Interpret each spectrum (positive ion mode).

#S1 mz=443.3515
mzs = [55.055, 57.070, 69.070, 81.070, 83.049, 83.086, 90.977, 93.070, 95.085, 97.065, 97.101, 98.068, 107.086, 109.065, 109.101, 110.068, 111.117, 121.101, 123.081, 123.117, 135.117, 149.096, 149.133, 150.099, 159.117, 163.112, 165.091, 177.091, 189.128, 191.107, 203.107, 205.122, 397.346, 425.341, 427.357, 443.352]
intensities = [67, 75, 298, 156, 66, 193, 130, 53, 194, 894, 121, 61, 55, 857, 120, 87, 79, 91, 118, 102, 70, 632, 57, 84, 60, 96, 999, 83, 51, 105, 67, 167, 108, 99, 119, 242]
annotation = ["C4H7+", "C4H9+", "C5H9+", "C6H9+", "C5H7O+", "C6H11+", "", "C7H9+", "C7H11+", "C6H9O+", "C7H13+", "", "C8H11+", "C7H9O+", "C8H13+", "", "C8H15+", "C9H13+", "C8H11O+", "C9H15+", "C10H15+", "C10H13O+", "C11H17+", "", "C12H15+", "C11H15O+", "C10H13O2+", "C11H13O2+", "C13H17O+", "C12H15O2+", "C13H15O2+", "C13H17O2+", "C28H45O+ (loss of CH2O2)", "C29H45O2+ (loss of H2O)", "", "C29H47O3+ precursor"]
Result: Composition C29H47O3+; not identified further. Class: Steroids and steroid derivatives. Eluted at 410 s.

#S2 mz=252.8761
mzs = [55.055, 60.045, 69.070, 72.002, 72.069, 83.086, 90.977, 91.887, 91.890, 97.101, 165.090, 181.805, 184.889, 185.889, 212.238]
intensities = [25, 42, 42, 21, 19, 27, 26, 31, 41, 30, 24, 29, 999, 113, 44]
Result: No confident match or formula. Eluted at 396 s.

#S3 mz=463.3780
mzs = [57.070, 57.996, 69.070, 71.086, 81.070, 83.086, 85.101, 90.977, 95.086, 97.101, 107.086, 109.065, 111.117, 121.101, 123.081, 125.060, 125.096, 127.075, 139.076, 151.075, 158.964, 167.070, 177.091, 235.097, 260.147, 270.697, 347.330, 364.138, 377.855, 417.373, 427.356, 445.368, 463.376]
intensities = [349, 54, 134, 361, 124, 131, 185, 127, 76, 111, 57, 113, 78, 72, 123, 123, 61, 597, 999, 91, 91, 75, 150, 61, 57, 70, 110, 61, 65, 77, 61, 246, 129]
annotation = ["C4H9+", "", "C5H9+", "C5H11+", "C6H9+", "C6H11+", "C6H13+", "", "C7H11+", "C7H13+", "C8H11+", "C7H9O+", "C8H15+", "C9H13+", "C8H11O+", "C7H9O2+", "C8H13O+", "C7H11O2+", "C8H11O2+", "C9H11O2+", "", "C9H11O3+", "C11H13O2+", "", "", "", "C24H43O+ (loss of C5H8O3)", "", "", "C28H49O2+ (loss of CH2O2)", "", "C29H49O3+ (loss of H2O)", "C29H51O4+ precursor"]
Result: Composition C29H51O4+; not identified further. Eluted at 456 s.

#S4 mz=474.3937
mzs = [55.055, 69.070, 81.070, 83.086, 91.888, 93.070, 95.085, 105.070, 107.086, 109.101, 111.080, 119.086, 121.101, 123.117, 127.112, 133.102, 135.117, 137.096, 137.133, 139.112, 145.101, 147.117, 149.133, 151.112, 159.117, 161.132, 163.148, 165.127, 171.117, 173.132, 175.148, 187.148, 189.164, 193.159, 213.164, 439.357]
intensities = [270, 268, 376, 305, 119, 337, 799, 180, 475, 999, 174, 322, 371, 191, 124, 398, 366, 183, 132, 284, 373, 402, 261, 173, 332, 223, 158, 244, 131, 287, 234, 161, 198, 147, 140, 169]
annotation = ["C4H7+", "C5H9+", "C6H9+", "C6H11+", "", "C7H9+", "C7H11+", "C8H9+", "C8H11+", "C8H13+", "C7H11O+", "C9H11+", "C9H13+", "C9H15+", "C8H15O+", "C10H13+", "C10H15+", "C9H13O+", "C10H17+", "C9H15O+", "C11H13+", "C11H15+", "C11H17+", "C10H15O+", "C12H15+", "C12H17+", "C12H19+", "C11H17O+", "C13H15+", "C13H17+", "C13H19+", "C14H19+", "C14H21+", "C13H21O+", "C16H21+", "C30H47O2+ (loss of H2O + NH3)"]
Result: Likely formula C30H48O3 ([M+NH4]+, ion C30H52NO3+). Eluted at 430 s.

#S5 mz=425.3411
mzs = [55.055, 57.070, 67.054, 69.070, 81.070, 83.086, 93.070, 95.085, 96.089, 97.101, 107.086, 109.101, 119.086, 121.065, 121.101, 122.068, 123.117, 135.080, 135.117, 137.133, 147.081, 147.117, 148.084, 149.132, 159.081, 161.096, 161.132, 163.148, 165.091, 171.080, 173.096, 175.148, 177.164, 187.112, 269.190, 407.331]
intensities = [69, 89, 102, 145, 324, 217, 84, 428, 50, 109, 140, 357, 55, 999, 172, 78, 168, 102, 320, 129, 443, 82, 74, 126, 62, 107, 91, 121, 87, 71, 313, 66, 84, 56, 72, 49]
annotation = ["C4H7+", "C4H9+", "C5H7+", "C5H9+", "C6H9+", "C6H11+", "C7H9+", "C7H11+", "", "C7H13+", "C8H11+", "C8H13+", "C9H11+", "C8H9O+", "C9H13+", "", "C9H15+", "C9H11O+", "C10H15+", "C10H17+", "C10H11O+", "C11H15+", "", "C11H17+", "C11H11O+", "C11H13O+", "C12H17+", "C12H19+", "C10H13O2+", "C12H11O+", "C12H13O+", "C13H19+", "C13H21+", "C13H15O+", "C19H25O+ (loss of C10H20O)", "C29H43O+ (loss of H2O)"]
Result: Likely formula C29H44O2 ([M+H]+, ion C29H45O2+). Class: Steroids and steroid derivatives. Eluted at 394 s.

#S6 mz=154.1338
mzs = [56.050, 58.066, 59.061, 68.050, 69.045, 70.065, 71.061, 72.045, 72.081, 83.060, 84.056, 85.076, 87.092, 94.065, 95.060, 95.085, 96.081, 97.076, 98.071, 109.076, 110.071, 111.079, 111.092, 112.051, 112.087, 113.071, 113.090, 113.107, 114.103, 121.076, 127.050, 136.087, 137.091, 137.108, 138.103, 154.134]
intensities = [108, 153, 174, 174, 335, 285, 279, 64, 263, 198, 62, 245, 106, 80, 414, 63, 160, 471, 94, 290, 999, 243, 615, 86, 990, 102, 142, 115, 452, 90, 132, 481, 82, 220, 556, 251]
annotation = ["C3H6N+ (loss of C5H10N2)", "C3H8N+ (loss of C5H8N2)", "C2H7N2+ (loss of C6H9N)", "C4H6N+ (loss of C4H10N2)", "C3H5N2+ (loss of C5H11N)", "C4H8N+ (loss of C4H8N2)", "C3H7N2+ (loss of C5H9N)", "", "C4H10N+ (loss of C4H6N2)", "C4H7N2+ (loss of C4H9N)", "C3H6N3+ (loss of C5H10)", "C4H9N2+ (loss of C4H7N)", "C4H11N2+ (loss of C4H5N)", "C6H8N+ (loss of C2H8N2)", "C5H7N2+ (loss of C3H9N)", "C7H11+ (loss of CH5N3)", "C6H10N+ (loss of C2H6N2)", "C5H9N2+ (loss of C3H7N)", "C4H8N3+ (loss of C4H8)", "C6H9N2+ (loss of C2H7N)", "C5H8N3+ (loss of C3H8)", "", "C6H11N2+ (loss of C2H5N)", "", "C5H10N3+ (loss of C3H6)", "", "", "C6H13N2+ (loss of C2H3N)", "C5H12N3+ (loss of C3H4)", "", "", "", "", "C8H13N2+ (loss of NH3)", "C7H12N3+ (loss of CH4)", "C8H16N3+ precursor"]
Result: Likely formula C8H15N3 ([M+H]+, ion C8H16N3+). Eluted at 469 s.

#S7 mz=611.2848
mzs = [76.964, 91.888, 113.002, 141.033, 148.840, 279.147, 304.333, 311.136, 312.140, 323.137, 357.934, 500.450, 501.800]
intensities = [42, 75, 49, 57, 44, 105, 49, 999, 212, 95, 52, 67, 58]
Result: No confident match or formula. Eluted at 451 s.

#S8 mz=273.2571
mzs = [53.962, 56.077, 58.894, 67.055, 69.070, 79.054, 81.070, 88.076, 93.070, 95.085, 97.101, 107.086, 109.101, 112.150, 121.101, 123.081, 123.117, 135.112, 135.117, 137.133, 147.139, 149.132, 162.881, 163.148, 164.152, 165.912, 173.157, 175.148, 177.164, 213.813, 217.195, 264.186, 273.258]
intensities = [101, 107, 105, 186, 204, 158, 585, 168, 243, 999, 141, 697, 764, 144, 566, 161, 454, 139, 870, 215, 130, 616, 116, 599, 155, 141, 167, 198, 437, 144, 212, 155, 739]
annotation = ["", "", "", "C5H7+", "C5H9+", "C6H7+ (loss of C14H26)", "C6H9+ (loss of C14H24)", "", "C7H9+ (loss of C13H24)", "C7H11+ (loss of C13H22)", "C7H13+ (loss of C13H20)", "C8H11+ (loss of C12H22)", "C8H13+ (loss of C12H20)", "", "C9H13+ (loss of C11H20)", "", "C9H15+ (loss of C11H18)", "", "C10H15+ (loss of C10H18)", "C10H17+ (loss of C10H16)", "", "C11H17+ (loss of C9H16)", "", "C12H19+ (loss of C8H14)", "", "", "", "C13H19+ (loss of C7H14)", "C13H21+ (loss of C7H12)", "", "C16H25+ (loss of C4H8)", "", "C20H33+ precursor"]
Result: Composition C20H33+; not identified further. Eluted at 412 s.

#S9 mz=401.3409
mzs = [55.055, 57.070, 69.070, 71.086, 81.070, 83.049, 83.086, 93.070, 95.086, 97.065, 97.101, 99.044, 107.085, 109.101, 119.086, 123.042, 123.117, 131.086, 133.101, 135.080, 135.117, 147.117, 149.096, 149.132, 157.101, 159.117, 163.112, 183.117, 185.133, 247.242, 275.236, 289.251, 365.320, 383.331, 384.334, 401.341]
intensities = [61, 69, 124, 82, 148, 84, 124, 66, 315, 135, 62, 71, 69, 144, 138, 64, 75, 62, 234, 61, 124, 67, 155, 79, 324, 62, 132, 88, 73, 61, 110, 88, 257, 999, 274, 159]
annotation = ["C4H7+", "C4H9+", "C5H9+", "C5H11+", "C6H9+", "C5H7O+", "C6H11+", "C7H9+", "C7H11+", "C6H9O+", "C7H13+", "C5H7O2+", "C8H11+", "C8H13+", "C9H11+", "", "C9H15+", "C10H11+", "C10H13+", "C9H11O+", "C10H15+", "C11H15+", "C10H13O+", "C11H17+", "C12H13+", "C12H15+", "C11H15O+", "C14H15+", "C14H17+", "C18H31+ (loss of C9H14O2)", "C19H31O+ (loss of C8H14O)", "", "C27H41+ (loss of 2 H2O)", "C27H43O+ (loss of H2O)", "", "C27H45O2+ precursor"]
Result: Composition C27H45O2+; not identified further. Eluted at 424 s.

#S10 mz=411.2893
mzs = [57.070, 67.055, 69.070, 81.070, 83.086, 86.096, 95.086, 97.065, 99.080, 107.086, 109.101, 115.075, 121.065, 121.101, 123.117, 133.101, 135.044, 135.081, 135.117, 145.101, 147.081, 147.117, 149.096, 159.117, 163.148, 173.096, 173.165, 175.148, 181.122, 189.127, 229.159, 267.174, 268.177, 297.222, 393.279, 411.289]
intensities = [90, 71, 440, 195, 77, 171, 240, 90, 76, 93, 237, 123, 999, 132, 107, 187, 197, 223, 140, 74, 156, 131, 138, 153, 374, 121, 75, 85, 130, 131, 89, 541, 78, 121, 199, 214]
annotation = ["C4H9+", "C5H7+", "C5H9+", "C6H9+", "C6H11+", "", "C7H11+", "C6H9O+", "C6H11O+", "C8H11+", "C8H13+", "C6H11O2+", "C8H9O+", "C9H13+", "C9H15+", "C10H13+", "C8H7O2+", "C9H11O+", "C10H15+", "C11H13+", "C10H11O+", "C11H15+", "C10H13O+", "C12H15+", "C12H19+", "C12H13O+", "", "C13H19+", "C11H17O2+", "C13H17O+", "C16H21O+ (loss of C11H18O2)", "C19H23O+ (loss of C8H16O2)", "", "C21H29O+ (loss of C6H10O2)", "C27H37O2+ (loss of H2O)", "C27H39O3+ precursor"]
Result: The ion is best explained as C27H39O3+. Eluted at 401 s.

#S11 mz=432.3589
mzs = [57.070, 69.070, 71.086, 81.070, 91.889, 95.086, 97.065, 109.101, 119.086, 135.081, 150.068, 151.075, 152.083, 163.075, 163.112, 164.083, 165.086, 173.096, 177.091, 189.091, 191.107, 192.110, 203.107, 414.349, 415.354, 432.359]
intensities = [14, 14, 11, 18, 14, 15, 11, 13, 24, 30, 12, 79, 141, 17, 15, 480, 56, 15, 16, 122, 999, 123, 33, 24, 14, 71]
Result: Unassigned. Eluted at 453 s.

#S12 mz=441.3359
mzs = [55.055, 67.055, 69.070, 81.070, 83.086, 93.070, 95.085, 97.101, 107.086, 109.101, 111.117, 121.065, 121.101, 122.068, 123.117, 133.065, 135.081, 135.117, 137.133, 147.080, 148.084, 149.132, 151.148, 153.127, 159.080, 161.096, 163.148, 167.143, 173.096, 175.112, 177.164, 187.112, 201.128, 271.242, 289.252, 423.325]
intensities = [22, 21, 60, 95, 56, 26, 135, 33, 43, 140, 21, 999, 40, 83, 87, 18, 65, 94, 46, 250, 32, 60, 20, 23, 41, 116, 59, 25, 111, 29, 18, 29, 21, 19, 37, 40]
annotation = ["", "", "C5H9+", "C6H9+", "C6H11+", "", "C7H11+", "", "C8H11+", "C8H13+", "", "C8H9O+", "", "", "C9H15+", "", "C9H11O+", "C10H15+", "C10H17+", "C10H11O+", "", "C11H17+", "", "", "C11H11O+", "C11H13O+", "C12H19+", "", "C12H13O+", "", "", "", "", "", "", "C29H43O2+ (loss of H2O)"]
Result: Likely formula C29H44O3 ([M+H]+, ion C29H45O3+). Class: Steroids and steroid derivatives. Eluted at 388 s.

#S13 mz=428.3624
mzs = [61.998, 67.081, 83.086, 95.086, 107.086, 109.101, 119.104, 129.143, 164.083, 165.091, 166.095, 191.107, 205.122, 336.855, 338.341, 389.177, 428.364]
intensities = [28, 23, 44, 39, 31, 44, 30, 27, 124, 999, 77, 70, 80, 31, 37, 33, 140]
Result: No confident match or formula. Eluted at 439 s.

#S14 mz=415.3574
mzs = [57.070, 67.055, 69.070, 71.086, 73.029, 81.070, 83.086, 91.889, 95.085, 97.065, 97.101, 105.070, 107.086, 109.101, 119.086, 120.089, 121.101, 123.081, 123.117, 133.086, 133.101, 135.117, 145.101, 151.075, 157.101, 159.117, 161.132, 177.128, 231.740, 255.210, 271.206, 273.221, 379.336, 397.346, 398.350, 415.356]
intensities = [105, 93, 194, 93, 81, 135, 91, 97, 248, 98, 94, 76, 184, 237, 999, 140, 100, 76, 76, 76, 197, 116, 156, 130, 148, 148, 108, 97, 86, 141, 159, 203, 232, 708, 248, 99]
annotation = ["C4H9+", "C5H7+", "C5H9+", "C5H11+", "C3H5O2+", "C6H9+", "C6H11+", "", "C7H11+", "C6H9O+", "C7H13+", "C8H9+", "C8H11+", "C8H13+", "C9H11+", "", "C9H13+", "C8H11O+", "C9H15+", "", "C10H13+", "C10H15+", "C11H13+", "C9H11O2+", "C12H13+", "C12H15+", "C12H17+", "C12H17O+", "", "C19H27+ (loss of C9H20O2)", "C19H27O+ (loss of C9H20O)", "C19H29O+ (loss of C9H18O)", "C28H43+ (loss of 2 H2O)", "C28H45O+ (loss of H2O)", "", "C28H47O2+ precursor"]
Result: Composition C28H47O2+; not identified further. Eluted at 434 s.

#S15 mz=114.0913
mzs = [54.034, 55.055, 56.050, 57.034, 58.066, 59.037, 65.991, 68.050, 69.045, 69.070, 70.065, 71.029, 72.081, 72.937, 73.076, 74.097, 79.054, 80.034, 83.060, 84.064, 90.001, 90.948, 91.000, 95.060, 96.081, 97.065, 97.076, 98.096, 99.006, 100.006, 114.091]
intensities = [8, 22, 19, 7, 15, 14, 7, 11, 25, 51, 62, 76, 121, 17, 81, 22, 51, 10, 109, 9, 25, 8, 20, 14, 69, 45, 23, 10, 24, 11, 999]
annotation = ["C3H4N+ (loss of C3H8O)", "C4H7+ (loss of C2H5NO)", "C3H6N+ (loss of C3H6O)", "C3H5O+ (loss of C3H7N)", "C3H8N+ (loss of C3H4O)", "", "", "C4H6N+ (loss of C2H6O)", "", "C5H9+ (loss of CH3NO)", "C4H8N+ (loss of C2H4O)", "", "C4H10N+ (loss of C2H2O)", "", "", "", "C6H7+ (loss of H2O + NH3)", "", "", "", "", "", "", "", "C6H10N+ (loss of H2O)", "C6H9O+ (loss of NH3)", "", "", "", "", "C6H12NO+ precursor"]
Result: Composition C6H12NO+; not identified further. Eluted at 395 s.

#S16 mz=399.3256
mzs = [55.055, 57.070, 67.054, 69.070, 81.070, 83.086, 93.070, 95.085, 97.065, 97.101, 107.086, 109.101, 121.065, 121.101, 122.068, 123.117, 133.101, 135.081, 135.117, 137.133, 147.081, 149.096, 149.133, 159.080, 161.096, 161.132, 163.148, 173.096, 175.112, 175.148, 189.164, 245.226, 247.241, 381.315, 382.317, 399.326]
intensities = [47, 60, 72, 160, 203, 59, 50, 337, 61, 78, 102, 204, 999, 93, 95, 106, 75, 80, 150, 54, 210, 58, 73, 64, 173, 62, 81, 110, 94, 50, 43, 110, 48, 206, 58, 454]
annotation = ["C4H7+", "C4H9+", "C5H7+", "C5H9+", "C6H9+", "C6H11+", "C7H9+", "C7H11+", "C6H9O+", "C7H13+", "C8H11+", "C8H13+", "C8H9O+", "C9H13+", "", "C9H15+", "C10H13+", "C9H11O+", "C10H15+", "C10H17+", "C10H11O+", "C10H13O+", "C11H17+", "C11H11O+", "C11H13O+", "C12H17+", "C12H19+", "C12H13O+", "C12H15O+", "C13H19+", "C14H21+", "C18H29+ (loss of C9H14O2)", "C18H31+ (loss of C9H12O2)", "C27H41O+ (loss of H2O)", "", "C27H43O2+ precursor"]
Result: Likely formula C27H42O2 ([M+H]+, ion C27H43O2+). Class: Steroids and steroid derivatives. Eluted at 389 s.
Chance of each structure for C27H42O2 [M+H]+: 0.17 CC(C)CCCC(C)(O)C1CCC2C3CCC4=CC(=O)C=CC4(C)C3CCC21C; 0.06 25-hydroxycholest-1,4-dien-3-one, CC(CCCC(C)(C)O)C1CCC2C3CCC4=CC(=O)C=CC4(C)C3CCC12C; 0.77 not listed

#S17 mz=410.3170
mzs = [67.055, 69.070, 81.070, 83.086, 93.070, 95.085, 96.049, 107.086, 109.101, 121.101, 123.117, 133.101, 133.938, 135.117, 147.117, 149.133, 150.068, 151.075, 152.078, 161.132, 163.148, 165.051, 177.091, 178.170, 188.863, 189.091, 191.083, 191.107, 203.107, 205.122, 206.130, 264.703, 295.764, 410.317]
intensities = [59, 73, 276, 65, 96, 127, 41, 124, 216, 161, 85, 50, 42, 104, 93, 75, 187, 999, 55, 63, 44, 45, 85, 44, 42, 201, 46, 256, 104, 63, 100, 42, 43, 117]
annotation = ["C5H7+", "C5H9+", "C6H9+", "C6H11+", "C7H9+", "C7H11+", "", "C8H11+", "C8H13+", "C9H13+", "C9H15+", "C10H13+", "", "C10H15+", "C11H15+", "C11H17+", "C9H10O2+•", "C9H11O2+", "", "C12H17+", "C12H19+", "", "C11H13O2+", "", "", "C12H13O2+", "", "C12H15O2+", "C13H15O2+", "C13H17O2+", "", "", "", "C28H42O2+ precursor"]
Result: Precursor ion composition C28H42O2+; no structure assigned. Eluted at 454 s.

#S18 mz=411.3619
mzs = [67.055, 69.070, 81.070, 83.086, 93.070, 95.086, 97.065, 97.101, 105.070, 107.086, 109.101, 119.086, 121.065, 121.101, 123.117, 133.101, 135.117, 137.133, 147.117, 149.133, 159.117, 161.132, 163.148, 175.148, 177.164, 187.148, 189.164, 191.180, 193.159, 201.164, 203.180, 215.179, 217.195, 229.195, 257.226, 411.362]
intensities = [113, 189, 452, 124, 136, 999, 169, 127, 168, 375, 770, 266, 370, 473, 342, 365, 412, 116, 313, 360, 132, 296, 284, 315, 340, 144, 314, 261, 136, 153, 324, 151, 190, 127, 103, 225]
annotation = ["C5H7+", "C5H9+", "C6H9+", "C6H11+", "C7H9+", "C7H11+", "C6H9O+", "C7H13+", "C8H9+", "C8H11+", "C8H13+", "C9H11+", "", "C9H13+", "C9H15+", "C10H13+", "C10H15+", "C10H17+", "C11H15+", "C11H17+", "C12H15+", "C12H17+", "C12H19+", "C13H19+", "C13H21+", "C14H19+", "C14H21+", "C14H23+", "", "C15H21+", "C15H23+", "C16H23+ (loss of C13H24O)", "C16H25+ (loss of C13H22O)", "C17H25+ (loss of C12H22O)", "C19H29+ (loss of C10H18O)", "C29H47O+ precursor"]
Result: Level 3: related to the [M+H-H2O]+ ion of 24(S)-hydroxycholesterol, CC(C)C(O)CCC(C)C1CCC2C3CC=C4CC(O)CCC4(C)C3CCC12C, with +C2H2 (+26.0157 Da). Ion formula C29H47O+. Reads as C2H2 more (two carbons and a double bond). Treat the relationship as a lead only. Eluted at 404 s.

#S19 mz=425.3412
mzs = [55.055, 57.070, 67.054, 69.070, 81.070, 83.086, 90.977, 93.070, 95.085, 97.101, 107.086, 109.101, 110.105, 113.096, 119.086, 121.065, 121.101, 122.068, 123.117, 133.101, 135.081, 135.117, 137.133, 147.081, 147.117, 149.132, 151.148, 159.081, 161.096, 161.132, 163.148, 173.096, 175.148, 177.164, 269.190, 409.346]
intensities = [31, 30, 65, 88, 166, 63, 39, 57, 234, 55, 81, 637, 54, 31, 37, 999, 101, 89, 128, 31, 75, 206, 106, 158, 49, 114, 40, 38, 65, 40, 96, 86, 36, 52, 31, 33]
annotation = ["", "", "C5H7+", "C5H9+", "C6H9+", "C6H11+", "", "C7H9+", "C7H11+", "C7H13+", "C8H11+", "C8H13+", "", "", "", "C8H9O+", "C9H13+", "", "C9H15+", "", "C9H11O+", "C10H15+", "C10H17+", "C10H11O+", "C11H15+", "C11H17+", "C11H19+", "", "C11H13O+", "", "C12H19+", "C12H13O+", "", "C13H21+", "", ""]
Result: Likely formula C29H44O2 ([M+H]+, ion C29H45O2+). Eluted at 435 s.

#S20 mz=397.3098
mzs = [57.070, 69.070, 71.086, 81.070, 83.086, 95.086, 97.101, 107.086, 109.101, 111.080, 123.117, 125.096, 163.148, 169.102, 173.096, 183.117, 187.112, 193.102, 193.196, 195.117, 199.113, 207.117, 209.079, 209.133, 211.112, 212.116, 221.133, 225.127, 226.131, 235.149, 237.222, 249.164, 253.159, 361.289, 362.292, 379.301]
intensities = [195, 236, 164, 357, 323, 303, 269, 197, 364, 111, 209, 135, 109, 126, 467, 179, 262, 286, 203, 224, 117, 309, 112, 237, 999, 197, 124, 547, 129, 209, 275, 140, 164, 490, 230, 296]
annotation = ["C4H9+", "C5H9+", "C5H11+", "C6H9+", "C6H11+", "C7H11+", "C7H13+", "C8H11+", "C8H13+", "C7H11O+", "C9H15+", "C8H13O+", "C12H19+", "C13H13+", "C12H13O+", "C14H15+", "C13H15O+", "C15H13+", "C14H25+", "C15H15+", "C14H15O+ (loss of C13H26O)", "C16H15+ (loss of C11H26O2)", "", "C16H17+ (loss of C11H24O2)", "C15H15O+ (loss of C12H26O)", "", "", "C16H17O+ (loss of C11H24O)", "", "", "C16H29O+ (loss of C11H12O)", "", "C18H21O+ (loss of C9H20O)", "C27H37+ (loss of 2 H2O)", "", "C27H39O+ (loss of H2O)"]
Result: Composition C27H41O2+; not identified further. Class: Steroids and steroid derivatives. Eluted at 436 s.

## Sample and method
Source: Homo sapiens
MS platform: Q Exactive
Material: stool
Method: positive mode, Q Exactive
Clinical group: schizophrenia
Title: Schizophrenia and aging study
